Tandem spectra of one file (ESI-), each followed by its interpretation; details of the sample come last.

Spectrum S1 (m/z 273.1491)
79.0176 3
95.0486 2
119.0490 2
216.0289 5
229.1591 100 C16H21O-
273.1503 4 C17H21O3- precursor
Call: Likely formula C17H22O3 ([M-H]-, ion C17H21O3-).
Ranked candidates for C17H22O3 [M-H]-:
  Cc1c(O)cc(C2C(C)C=CC3CCCCC32)oc1=O: 0.30
  none of these: 0.70

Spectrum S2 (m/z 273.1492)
79.0175 23
79.9559 2
81.0330 5
119.0487 6
121.0644 4
216.9614 5
229.1592 100 C16H21O-
273.1511 4 C17H21O3- precursor
Call: Likely formula C17H22O3 ([M-H]-, ion C17H21O3-).
Ranked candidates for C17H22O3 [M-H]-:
  Cc1c(O)cc(C2C(C)C=CC3CCCCC32)oc1=O: 0.30
  none of these: 0.70

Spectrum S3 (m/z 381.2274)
243.1384 17
257.1903 23 C18H25O-
271.1699 29 C18H23O2-
273.1855 53 C18H25O2-
285.1856 21 C19H25O2-
287.2012 30 C19H27O2-
289.1805 70 C18H25O3-
303.1960 57 C19H27O3-
305.2117 34 C19H29O3-
381.2276 100 C21H33O6- precursor
Call: Likely formula C21H34O6 ([M-H]-, ion C21H33O6-).

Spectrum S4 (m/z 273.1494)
79.0173 53
119.0480 13
225.8314 9
229.1591 100 C16H21O-
Call: Likely formula C17H22O3 ([M-H]-, ion C17H21O3-).
Ranked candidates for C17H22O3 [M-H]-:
  Cc1c(O)cc(C2C(C)C=CC3CCCCC32)oc1=O: 0.26
  O=c1oc(CCC2CC2)cc(O)c1C(C1CC1)C1CC1: 0.09
  CC=CC=CCCCCC=Cc1cc(O)c(C)c(=O)o1: 0.03
  none of these: 0.62

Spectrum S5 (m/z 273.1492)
79.0176 4
229.1591 100 C16H21O-
273.1491 2 C17H21O3- precursor
Call: Likely formula C17H22O3 ([M-H]-, ion C17H21O3-).
Ranked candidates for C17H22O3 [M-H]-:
  Cc1c(O)cc(C2C(C)C=CC3CCCCC32)oc1=O: 0.30
  none of these: 0.70

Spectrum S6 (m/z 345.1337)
140.9170 7
145.0278 8
175.8285 8
256.1082 12
284.1061 11 C17H16O4-•
285.8177 9
300.0996 100 C17H16O5-•
311.0922 14 C18H15O5-
312.1008 69 C18H16O5-•
315.1228 14 C18H19O5-
Call: Likely formula C19H22O6 ([M-H]-, ion C19H21O6-). Class: 2-arylbenzofuran flavonoids.
Ranked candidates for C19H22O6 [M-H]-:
  Cedrusin, COc1cc(C2Oc3c(O)cc(CCCO)cc3C2CO)ccc1O: 0.47
  COc1cc(CCCO)cc2c1OC(c1ccc(O)c(O)c1)C2CO: 0.04
  none of these: 0.49

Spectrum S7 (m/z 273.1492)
59.9873 4
79.0176 18
119.0492 6
210.8052 4
229.1590 100 C16H21O-
Call: Likely formula C17H22O3 ([M-H]-, ion C17H21O3-).
Ranked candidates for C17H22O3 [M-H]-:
  Cc1c(O)cc(C2C(C)C=CC3CCCCC32)oc1=O: 0.30
  none of these: 0.70

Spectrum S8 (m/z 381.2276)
257.1903 3 C18H25O-
271.1700 2 C18H23O2-
273.1858 5 C18H25O2-
285.1857 3 C19H25O2-
287.2007 8 C19H27O2-
289.1806 10 C18H25O3-
303.1962 14 C19H27O3-
305.2118 13 C19H29O3-
347.1856 2 C20H27O5-
381.2275 100 C21H33O6- precursor
Call: Likely formula C21H34O6 ([M-H]-, ion C21H33O6-).

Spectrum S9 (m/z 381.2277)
257.1906 24 C18H25O-
271.1687 26
273.1856 57 C18H25O2-
275.2013 11 C18H27O2-
285.1853 19 C19H25O2-
287.2018 32 C19H27O2-
289.1802 60 C18H25O3-
303.1964 51 C19H27O3-
305.2116 30 C19H29O3-
381.2278 100 C21H33O6- precursor
Call: Likely formula C21H34O6 ([M-H]-, ion C21H33O6-).

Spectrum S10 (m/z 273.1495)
216.0277 10
229.1591 100 C16H21O-
273.1483 15 C17H21O3- precursor
Call: Likely formula C17H22O3 ([M-H]-, ion C17H21O3-).
Ranked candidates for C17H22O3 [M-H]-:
  CC1(C(=O)O)CCCC2(C)C3=CC(=O)CCC3=CCC12: 0.05
  Cc1c(O)cc(C2C(C)C=CC3CCCCC32)oc1=O: 0.05
  CC12CCC(=O)C=C1CCC1C2=CCCC1(C)C(=O)O: 0.04
  Formicin C, CCCCC(C)=CC1C=CC2=CC(=O)CC2C1C(=O)O: 0.03
  none of these: 0.83

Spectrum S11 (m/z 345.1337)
104.9890 5
105.9505 6
167.0710 7 C9H11O3-
296.1051 14 C18H16O4-•
297.1140 8 C18H17O4-
300.1003 90 C17H16O5-•
311.0917 28 C18H15O5-
312.0999 100 C18H16O5-•
315.1239 98 C18H19O5-
327.1240 13 C19H19O5-
Call: Likely formula C19H22O6 ([M-H]-, ion C19H21O6-). Class: 2-arylbenzofuran flavonoids.
Ranked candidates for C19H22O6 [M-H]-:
  Cedrusin, COc1cc(C2Oc3c(O)cc(CCCO)cc3C2CO)ccc1O: 0.47
  COc1cc(CCCO)cc2c1OC(c1ccc(O)c(O)c1)C2CO: 0.04
  none of these: 0.49

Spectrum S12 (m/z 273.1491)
229.1591 100 C16H21O-
273.1494 16 C17H21O3- precursor
Call: Likely formula C17H22O3 ([M-H]-, ion C17H21O3-).
Ranked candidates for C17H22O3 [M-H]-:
  Cc1c(O)cc(C2C(C)C=CC3CCCCC32)oc1=O: 0.30
  none of these: 0.70

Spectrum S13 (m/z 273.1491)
95.0489 11
119.0488 6
121.0646 12
133.0642 2
135.0442 4
137.0226 4
147.0800 2
175.1117 3
229.1591 100 C16H21O-
273.1495 18 C17H21O3- precursor
Call: Likely formula C17H22O3 ([M-H]-, ion C17H21O3-).
Ranked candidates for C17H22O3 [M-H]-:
  CC1(C(=O)O)CCCC2(C)C3=CC(=O)CCC3=CCC12: 0.05
  Cc1c(O)cc(C2C(C)C=CC3CCCCC32)oc1=O: 0.05
  CC12CCC(=O)C=C1CCC1C2=CCCC1(C)C(=O)O: 0.04
  Formicin C, CCCCC(C)=CC1C=CC2=CC(=O)CC2C1C(=O)O: 0.03
  none of these: 0.83

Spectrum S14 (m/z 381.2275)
243.1385 16
257.1904 21 C18H25O-
271.1700 27 C18H23O2-
273.1856 52 C18H25O2-
285.1855 24 C19H25O2-
287.2013 29 C19H27O2-
289.1805 70 C18H25O3-
303.1960 51 C19H27O3-
305.2116 33 C19H29O3-
381.2276 100 C21H33O6- precursor
Call: Likely formula C21H34O6 ([M-H]-, ion C21H33O6-).

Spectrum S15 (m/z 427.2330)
164.8584 3
221.2501 3
352.4044 3
381.2273 100 C21H33O6-
Call: Composition C22H35O8-; not identified further.

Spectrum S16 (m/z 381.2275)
243.1379 14
257.1904 21 C18H25O-
271.1703 27 C18H23O2-
273.1855 46 C18H25O2-
285.1850 19
287.2012 27 C19H27O2-
289.1805 60 C18H25O3-
303.1961 48 C19H27O3-
305.2120 30 C19H29O3-
381.2277 100 C21H33O6- precursor
Call: Likely formula C21H34O6 ([M-H]-, ion C21H33O6-).

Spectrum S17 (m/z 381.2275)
243.1383 15
257.1905 21 C18H25O-
271.1699 26 C18H23O2-
273.1858 53 C18H25O2-
285.1857 21 C19H25O2-
287.2012 30 C19H27O2-
289.1805 65 C18H25O3-
303.1962 52 C19H27O3-
305.2119 33 C19H29O3-
381.2277 100 C21H33O6- precursor
Call: Likely formula C21H34O6 ([M-H]-, ion C21H33O6-).

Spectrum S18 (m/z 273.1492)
79.0176 54
79.9559 8
81.0333 11
95.0484 6
106.0407 6
119.0488 17
121.0642 6
175.1113 3
187.1123 10 C13H15O-
229.1591 100 C16H21O-
Call: Likely formula C17H22O3 ([M-H]-, ion C17H21O3-).
Ranked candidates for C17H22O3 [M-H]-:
  Cc1c(O)cc(C2C(C)C=CC3CCCCC32)oc1=O: 0.30
  none of these: 0.70

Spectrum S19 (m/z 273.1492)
229.1590 100 C16H21O-
273.1494 17 C17H21O3- precursor
Call: Likely formula C17H22O3 ([M-H]-, ion C17H21O3-).
Ranked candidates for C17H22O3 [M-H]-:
  Cc1c(O)cc(C2C(C)C=CC3CCCCC32)oc1=O: 0.30
  none of these: 0.70

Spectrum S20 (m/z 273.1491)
55.0177 2
79.0175 61
81.0332 8
95.0487 6
106.0412 4
119.0489 14
121.0645 6
175.1123 4 C12H15O-
227.1433 3
229.1591 100 C16H21O-
Call: Likely formula C17H22O3 ([M-H]-, ion C17H21O3-).
Ranked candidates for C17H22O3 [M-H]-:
  Cc1c(O)cc(C2C(C)C=CC3CCCCC32)oc1=O: 0.30
  none of these: 0.70

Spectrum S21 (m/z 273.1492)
95.0487 9
106.0409 4
119.0489 18
121.0644 10
135.0437 4
137.0226 6
175.1098 3
216.9541 4
229.1591 100 C16H21O-
273.1505 2 C17H21O3- precursor
Call: Likely formula C17H22O3 ([M-H]-, ion C17H21O3-).
Ranked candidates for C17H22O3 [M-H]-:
  Cc1c(O)cc(C2C(C)C=CC3CCCCC32)oc1=O: 0.30
  none of these: 0.70

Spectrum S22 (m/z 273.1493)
79.0177 18
80.0890 4
221.2688 8
229.1590 100 C16H21O-
Call: Likely formula C17H22O3 ([M-H]-, ion C17H21O3-).

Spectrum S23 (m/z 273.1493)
55.0172 4
72.0767 3
79.0174 21
119.0483 16
123.9953 3
135.1399 3
221.2590 5
229.1591 100 C16H21O-
Call: Likely formula C17H22O3 ([M-H]-, ion C17H21O3-).
Ranked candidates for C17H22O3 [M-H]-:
  Cc1c(O)cc(C2C(C)C=CC3CCCCC32)oc1=O: 0.30
  none of these: 0.70

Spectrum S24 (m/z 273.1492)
59.0123 3
76.0968 3
79.0176 18
119.0487 14
119.0681 3
127.1110 3
147.0809 3
173.0649 3
221.2659 4
229.1590 100 C16H21O-
Call: Likely formula C17H22O3 ([M-H]-, ion C17H21O3-).

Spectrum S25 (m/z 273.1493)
95.0486 5
121.0641 3
229.1591 100 C16H21O-
273.1494 15 C17H21O3- precursor
Call: Likely formula C17H22O3 ([M-H]-, ion C17H21O3-).
Ranked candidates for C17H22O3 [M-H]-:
  CC1(C(=O)O)CCCC2(C)C3=CC(=O)CCC3=CCC12: 0.05
  Cc1c(O)cc(C2C(C)C=CC3CCCCC32)oc1=O: 0.05
  CC12CCC(=O)C=C1CCC1C2=CCCC1(C)C(=O)O: 0.04
  Formicin C, CCCCC(C)=CC1C=CC2=CC(=O)CC2C1C(=O)O: 0.03
  none of these: 0.83

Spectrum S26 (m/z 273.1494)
79.0175 21
119.0495 9 C8H7O-
125.1340 4 C9H17-
221.2611 5
229.1590 100 C16H21O-
Call: Likely formula C17H22O3 ([M-H]-, ion C17H21O3-).
Ranked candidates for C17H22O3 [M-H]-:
  Cc1c(O)cc(C2C(C)C=CC3CCCCC32)oc1=O: 0.30
  none of these: 0.70

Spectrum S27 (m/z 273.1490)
79.0177 19
98.9630 4
132.8735 5
203.0060 4
221.2682 4
229.1589 100 C16H21O-
Call: Likely formula C17H22O3 ([M-H]-, ion C17H21O3-).

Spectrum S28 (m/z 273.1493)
79.0175 53
79.9559 5
81.0335 8
95.0488 6
106.0410 5
119.0489 18
121.0642 6
175.1118 4
211.1487 3
229.1591 100 C16H21O-
Call: Likely formula C17H22O3 ([M-H]-, ion C17H21O3-).
Ranked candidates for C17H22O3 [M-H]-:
  Cc1c(O)cc(C2C(C)C=CC3CCCCC32)oc1=O: 0.30
  none of these: 0.70

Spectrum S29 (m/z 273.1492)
95.0489 5
119.0488 10
121.0646 6
229.1591 100 C16H21O-
273.1508 5 C17H21O3- precursor
Call: Likely formula C17H22O3 ([M-H]-, ion C17H21O3-).
Ranked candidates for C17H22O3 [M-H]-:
  CC1(C(=O)O)CCCC2(C)C3=CC(=O)CCC3=CCC12: 0.05
  Cc1c(O)cc(C2C(C)C=CC3CCCCC32)oc1=O: 0.05
  CC12CCC(=O)C=C1CCC1C2=CCCC1(C)C(=O)O: 0.04
  Formicin C, CCCCC(C)=CC1C=CC2=CC(=O)CC2C1C(=O)O: 0.03
  none of these: 0.83

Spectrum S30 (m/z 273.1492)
229.1590 100 C16H21O-
273.1494 7 C17H21O3- precursor
Call: Likely formula C17H22O3 ([M-H]-, ion C17H21O3-).
Ranked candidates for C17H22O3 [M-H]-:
  Cc1c(O)cc(C2C(C)C=CC3CCCCC32)oc1=O: 0.30
  none of these: 0.70

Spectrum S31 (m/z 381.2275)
243.1385 17
257.1899 21
271.1698 26 C18H23O2-
273.1856 55 C18H25O2-
285.1857 22 C19H25O2-
287.2011 31 C19H27O2-
289.1805 69 C18H25O3-
303.1962 52 C19H27O3-
305.2118 33 C19H29O3-
381.2276 100 C21H33O6- precursor
Call: Likely formula C21H34O6 ([M-H]-, ion C21H33O6-).

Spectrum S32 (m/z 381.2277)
257.1906 2 C18H25O-
271.1695 2 C18H23O2-
273.1853 5 C18H25O2-
275.2006 2
285.1849 3
287.2006 7
289.1804 10 C18H25O3-
303.1961 13 C19H27O3-
305.2116 13 C19H29O3-
381.2275 100 C21H33O6- precursor
Call: Likely formula C21H34O6 ([M-H]-, ion C21H33O6-).

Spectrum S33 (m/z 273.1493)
59.0125 3
216.0241 7
229.1590 100 C16H21O-
273.1497 4 C17H21O3- precursor
Call: Likely formula C17H22O3 ([M-H]-, ion C17H21O3-).
Ranked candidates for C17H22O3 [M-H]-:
  CC1(C(=O)O)CCCC2(C)C3=CC(=O)CCC3=CCC12: 0.05
  Cc1c(O)cc(C2C(C)C=CC3CCCCC32)oc1=O: 0.05
  CC12CCC(=O)C=C1CCC1C2=CCCC1(C)C(=O)O: 0.04
  Formicin C, CCCCC(C)=CC1C=CC2=CC(=O)CC2C1C(=O)O: 0.03
  none of these: 0.83

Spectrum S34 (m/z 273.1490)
79.0175 3
119.0484 5
121.0644 5
229.1592 100 C16H21O-
273.1502 5 C17H21O3- precursor
Call: Likely formula C17H22O3 ([M-H]-, ion C17H21O3-).
Ranked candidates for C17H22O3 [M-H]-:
  Cc1c(O)cc(C2C(C)C=CC3CCCCC32)oc1=O: 0.30
  none of these: 0.70
